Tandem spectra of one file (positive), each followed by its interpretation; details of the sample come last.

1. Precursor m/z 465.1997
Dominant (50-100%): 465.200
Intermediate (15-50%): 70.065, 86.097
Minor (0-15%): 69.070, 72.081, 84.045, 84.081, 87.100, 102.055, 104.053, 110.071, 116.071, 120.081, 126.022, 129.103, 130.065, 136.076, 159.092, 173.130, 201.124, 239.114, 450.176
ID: C24H30N2NaO6+; most likely C24H30N2O6 as [M+Na]+. No structure assigned. Class: Cinnamic acids and derivatives. This ion alone may not settle the call. It comes off at 205 s.
Fragment ions: 70.065 = C4H8N+; 72.081 = C4H10N+; 84.045 = C4H6NO+; 84.081 = C5H10N+; 86.097 = C5H12N+; 102.055 = C4H8NO2+; 116.071 = C5H10NO2+; 120.081 = C8H10N+; 130.065 = C9H8N+; 136.076 = C8H10NO+; 159.092 = C10H11N2+; 201.124 = C9H17N2O3+; 465.200 = C24H30N2NaO6+ (precursor)

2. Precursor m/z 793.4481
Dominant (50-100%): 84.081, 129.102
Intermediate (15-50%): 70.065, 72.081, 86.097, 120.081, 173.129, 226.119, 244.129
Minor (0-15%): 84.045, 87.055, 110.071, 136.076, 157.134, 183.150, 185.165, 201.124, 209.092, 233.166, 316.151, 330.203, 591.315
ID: C37H61N8O11+; most likely C37H60N8O11 as [M+H]+. No structure assigned. It comes off at 180 s.
Fragment ions: 70.065 = C4H8N+; 72.081 = C4H10N+; 84.045 = C4H6NO+; 84.081 = C5H10N+; 86.097 = C5H12N+; 87.055 = C3H7N2O+; 110.071 = C5H8N3+; 120.081 = C8H10N+; 136.076 = C8H10NO+; 157.134 = C8H17N2O+; 173.129 = C8H17N2O2+; 183.150 = C10H19N2O+; 185.165 = C10H21N2O+; 201.124 = C9H17N2O3+; 209.092 = C10H13N2O3+; 226.119 = C10H16N3O3+; 233.166 = C14H21N2O+; 244.129 = C10H18N3O4+; 330.203 = C15H28N3O5+

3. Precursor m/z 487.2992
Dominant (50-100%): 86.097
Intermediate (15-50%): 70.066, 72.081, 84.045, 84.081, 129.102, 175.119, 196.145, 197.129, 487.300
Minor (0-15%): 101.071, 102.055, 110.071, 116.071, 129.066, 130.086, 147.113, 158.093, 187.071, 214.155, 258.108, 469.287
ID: C20H39N8O6+; most likely C20H38N8O6 as [M+H]+. No structure assigned. Class: Polypeptides. It comes off at 140 s.
Fragment ions: 70.066 = C4H8N+; 72.081 = C4H10N+; 84.045 = C4H6NO+; 84.081 = C5H10N+; 86.097 = C5H12N+; 101.071 = C4H9N2O+; 102.055 = C4H8NO2+; 110.071 = C5H8N3+; 116.071 = C5H10NO2+; 129.066 = C5H9N2O2+; 130.086 = C6H12NO2+; 147.113 = C6H15N2O2+; 158.093 = C6H12N3O2+; 175.119 = C6H15N4O2+; 187.071 = C7H11N2O4+; 196.145 = C10H18N3O+; 197.129 = C10H17N2O2+; 214.155 = C10H20N3O2+; 258.108 = C10H16N3O5+; 469.287 = C20H37N8O5+ loss of H2O; 487.300 = C20H39N8O6+ (precursor)

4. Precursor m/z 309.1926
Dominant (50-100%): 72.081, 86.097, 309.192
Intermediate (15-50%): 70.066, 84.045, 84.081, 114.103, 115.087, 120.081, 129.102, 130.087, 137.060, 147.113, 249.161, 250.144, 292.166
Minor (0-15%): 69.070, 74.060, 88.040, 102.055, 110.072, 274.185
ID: C15H25N4O3+; most likely C15H24N4O3 as [M+H]+. No structure assigned. It comes off at 85 s.
Fragment ions: 69.070 = C5H9+; 70.066 = C4H8N+; 72.081 = C4H10N+; 74.060 = C3H8NO+; 84.045 = C4H6NO+; 84.081 = C5H10N+; 86.097 = C5H12N+; 88.040 = C3H6NO2+; 102.055 = C4H8NO2+; 110.072 = C5H8N3+; 114.103 = C5H12N3+; 115.087 = C5H11N2O+; 120.081 = C8H10N+; 130.087 = C6H12NO2+; 137.060 = C8H9O2+; 147.113 = C6H15N2O2+; 250.144 = C14H20NO3+ loss of CH5N3; 292.166 = C15H22N3O3+ loss of NH3; 309.192 = C15H25N4O3+ (precursor)
Ranked candidates for C15H24N4O3 [M+H]+: COc1cc(CCC(=O)NCCCCNC(=N)N)ccc1O (in silico) (0.11); COc1ccc(CCC(=O)NCCCCNC(=N)N)cc1O (in silico) (0.08); something else (0.81)

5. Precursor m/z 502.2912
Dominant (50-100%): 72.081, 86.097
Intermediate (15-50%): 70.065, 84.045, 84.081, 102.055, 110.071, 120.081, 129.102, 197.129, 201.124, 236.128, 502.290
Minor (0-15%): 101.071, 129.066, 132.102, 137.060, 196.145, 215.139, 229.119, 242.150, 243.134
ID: C27H40N3O6+; most likely C27H39N3O6 as [M+H]+. No structure assigned. It comes off at 174 s.
Fragment ions: 70.065 = C4H8N+; 72.081 = C4H10N+; 84.045 = C4H6NO+; 84.081 = C5H10N+; 86.097 = C5H12N+; 101.071 = C4H9N2O+; 102.055 = C4H8NO2+; 110.071 = C5H8N3+; 120.081 = C8H10N+; 129.066 = C5H9N2O2+; 132.102 = C6H14NO2+; 137.060 = C8H9O2+; 196.145 = C10H18N3O+; 197.129 = C10H17N2O2+; 201.124 = C9H17N2O3+; 215.139 = C10H19N2O3+; 229.119 = C10H17N2O4+; 236.128 = C13H18NO3+; 242.150 = C11H20N3O3+; 243.134 = C11H19N2O4+; 502.290 = C27H40N3O6+ (precursor)
Ranked candidates for C27H39N3O6 [M+H]+: COc1cc(CCC(=O)NCCCCNCCCNC(=O)CCc2ccc(O)c(OC)c2)ccc1O (in silico) (0.07); COc1cc(CCC(=O)NCCCN(CCCCN)C(=O)CCc2ccc(O)c(OC)c2)ccc1O (in silico) (0.03); something else (0.90)

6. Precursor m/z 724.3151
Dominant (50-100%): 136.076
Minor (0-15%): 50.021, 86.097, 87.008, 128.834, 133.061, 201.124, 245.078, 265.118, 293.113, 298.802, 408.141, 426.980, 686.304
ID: C31H46N7O13+; most likely C31H45N7O13 as [M+H]+. No structure assigned. It comes off at 110 s.
Fragment ions: 86.097 = C5H12N+; 87.008 = C3H3O3+; 133.061 = C4H9N2O3+; 136.076 = C8H10NO+; 201.124 = C9H17N2O3+; 245.078 = C10H9N6O2+; 265.118 = C13H17N2O4+; 293.113 = C14H17N2O5+; 408.141 = C18H22N3O8+

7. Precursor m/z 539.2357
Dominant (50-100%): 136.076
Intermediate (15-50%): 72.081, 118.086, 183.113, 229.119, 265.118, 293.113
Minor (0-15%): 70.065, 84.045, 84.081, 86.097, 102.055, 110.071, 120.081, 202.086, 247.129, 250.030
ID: Composition C24H35N4O10+; not identified further. It comes off at 94 s.
Fragment ions: 70.065 = C4H8N+; 72.081 = C4H10N+; 84.045 = C4H6NO+; 86.097 = C5H12N+; 102.055 = C4H8NO2+; 110.071 = C5H8N3+; 118.086 = C5H12NO2+; 120.081 = C8H10N+; 136.076 = C8H10NO+; 183.113 = C9H15N2O2+; 202.086 = C12H12NO2+; 229.119 = C10H17N2O4+; 247.129 = C10H19N2O5+; 265.118 = C13H17N2O4+; 293.113 = C14H17N2O5+

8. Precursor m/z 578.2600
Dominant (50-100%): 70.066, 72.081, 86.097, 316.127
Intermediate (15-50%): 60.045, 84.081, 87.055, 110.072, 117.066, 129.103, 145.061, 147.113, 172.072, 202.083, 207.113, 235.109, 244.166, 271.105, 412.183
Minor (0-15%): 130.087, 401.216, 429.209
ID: C22H40N7O9S+; most likely C22H39N7O9S as [M+H]+. No structure assigned. Class: Polypeptides. It comes off at 120 s.
Fragment ions: 60.045 = C2H6NO+; 70.066 = C4H8N+; 72.081 = C4H10N+; 84.081 = C5H10N+; 86.097 = C5H12N+; 87.055 = C3H7N2O+; 110.072 = C5H8N3+; 117.066 = C4H9N2O2+; 130.087 = C6H12NO2+; 145.061 = C5H9N2O3+; 147.113 = C6H15N2O2+; 172.072 = C6H10N3O3+; 202.083 = C7H12N3O4+; 207.113 = C11H15N2O2+; 244.166 = C11H22N3O3+; 271.105 = C10H15N4O5+; 412.183 = C17H26N5O7+; 429.209 = C17H29N6O7+

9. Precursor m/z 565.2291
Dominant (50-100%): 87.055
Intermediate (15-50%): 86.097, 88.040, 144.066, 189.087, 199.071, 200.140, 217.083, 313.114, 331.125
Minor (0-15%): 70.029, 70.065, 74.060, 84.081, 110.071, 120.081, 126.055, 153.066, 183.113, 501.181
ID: C21H37N6O10S+; most likely C21H36N6O10S as [M+H]+. No structure assigned. It comes off at 84 s.
Fragment ions: 70.029 = C3H4NO+; 70.065 = C4H8N+; 74.060 = C3H8NO+; 84.081 = C5H10N+; 86.097 = C5H12N+; 87.055 = C3H7N2O+; 88.040 = C3H6NO2+; 110.071 = C5H8N3+; 126.055 = C6H8NO2+; 144.066 = C6H10NO3+; 153.066 = C7H9N2O2+; 183.113 = C9H15N2O2+; 189.087 = C7H13N2O4+; 199.071 = C8H11N2O4+; 200.140 = C9H18N3O2+; 331.125 = C12H19N4O7+

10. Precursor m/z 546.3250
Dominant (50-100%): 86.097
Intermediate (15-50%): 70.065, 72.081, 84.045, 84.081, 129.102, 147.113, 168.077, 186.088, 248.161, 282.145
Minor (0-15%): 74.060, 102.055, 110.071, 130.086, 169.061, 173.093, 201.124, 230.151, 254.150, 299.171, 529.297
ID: Tentative composition C23H44N7O8+. This ion alone may not settle the call. It comes off at 108 s.
Fragment ions: 70.065 = C4H8N+; 72.081 = C4H10N+; 74.060 = C3H8NO+; 84.045 = C4H6NO+; 84.081 = C5H10N+; 86.097 = C5H12N+; 102.055 = C4H8NO2+; 110.071 = C5H8N3+; 130.086 = C6H12NO2+; 147.113 = C6H15N2O2+; 168.077 = C7H10N3O2+; 169.061 = C7H9N2O3+; 173.093 = C7H13N2O3+; 186.088 = C7H12N3O3+; 201.124 = C9H17N2O3+; 230.151 = C10H20N3O3+; 248.161 = C10H22N3O4+; 254.150 = C12H20N3O3+; 282.145 = C13H20N3O4+

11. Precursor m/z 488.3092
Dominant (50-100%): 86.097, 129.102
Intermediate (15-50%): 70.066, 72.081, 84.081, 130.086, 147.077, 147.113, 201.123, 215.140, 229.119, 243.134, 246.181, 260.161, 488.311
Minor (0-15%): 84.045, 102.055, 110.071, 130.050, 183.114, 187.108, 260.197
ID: C22H42N5O7+; most likely C22H41N5O7 as [M+H]+. No structure assigned. Class: Polypeptides. It comes off at 82 s.
Fragment ions: 70.066 = C4H8N+; 72.081 = C4H10N+; 84.045 = C4H6NO+; 84.081 = C5H10N+; 86.097 = C5H12N+; 102.055 = C4H8NO2+; 110.071 = C5H8N3+; 130.050 = C5H8NO3+; 130.086 = C6H12NO2+; 147.077 = C5H11N2O3+; 147.113 = C6H15N2O2+; 183.114 = C9H15N2O2+; 187.108 = C8H15N2O3+; 201.123 = C9H17N2O3+; 215.140 = C10H19N2O3+; 229.119 = C10H17N2O4+; 243.134 = C11H19N2O4+; 246.181 = C11H24N3O3+; 260.161 = C11H22N3O4+; 260.197 = C12H26N3O3+; 488.311 = C22H42N5O7+ (precursor)

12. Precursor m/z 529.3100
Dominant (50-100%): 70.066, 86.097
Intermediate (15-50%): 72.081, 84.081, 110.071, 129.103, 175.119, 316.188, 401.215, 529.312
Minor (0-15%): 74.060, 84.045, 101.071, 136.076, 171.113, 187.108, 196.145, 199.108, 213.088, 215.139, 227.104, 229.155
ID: C22H41N8O7+; most likely C22H40N8O7 as [M+H]+. No structure assigned. Class: Polypeptides. It comes off at 114 s.
Fragment ions: 70.066 = C4H8N+; 72.081 = C4H10N+; 74.060 = C3H8NO+; 84.045 = C4H6NO+; 84.081 = C5H10N+; 86.097 = C5H12N+; 101.071 = C4H9N2O+; 110.071 = C5H8N3+; 136.076 = C8H10NO+; 171.113 = C8H15N2O2+; 175.119 = C6H15N4O2+; 187.108 = C8H15N2O3+; 196.145 = C10H18N3O+; 199.108 = C9H15N2O3+; 215.139 = C10H19N2O3+; 227.104 = C11H11N6+; 229.155 = C11H21N2O3+; 316.188 = C14H26N3O5+; 401.215 = C16H29N6O6+; 529.312 = C22H41N8O7+ (precursor)
Ranked candidates for C22H40N8O7 [M+H]+: N=C(N)NCCCC(NC(=O)C(CCC(=O)O)NC(=O)C1CCCN1)C(=O)NC(CCCCN)C(=O)O (in silico) (0.07); N=C(N)NCCCC(N)C(=O)N1CCCC1C(=O)NC(CCC(=O)O)C(=O)NC(CCCCN)C(=O)O (in silico) (0.03); N=C(N)NCCCC(NC(=O)C(CCC(=O)O)NC(=O)C1CCCN1C(=O)C(N)CCCCN)C(=O)O (in silico) (0.03); something else (0.87)

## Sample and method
Species: Mus musculus
Acquired on: Q Exactive
Study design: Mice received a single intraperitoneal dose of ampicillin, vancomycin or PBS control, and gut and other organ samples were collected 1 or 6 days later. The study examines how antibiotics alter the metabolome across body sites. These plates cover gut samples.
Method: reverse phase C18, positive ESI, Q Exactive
Material: ileum
Extract: methanol-water (1:1)
Project: ABX 3D Mouse Plates 1-16
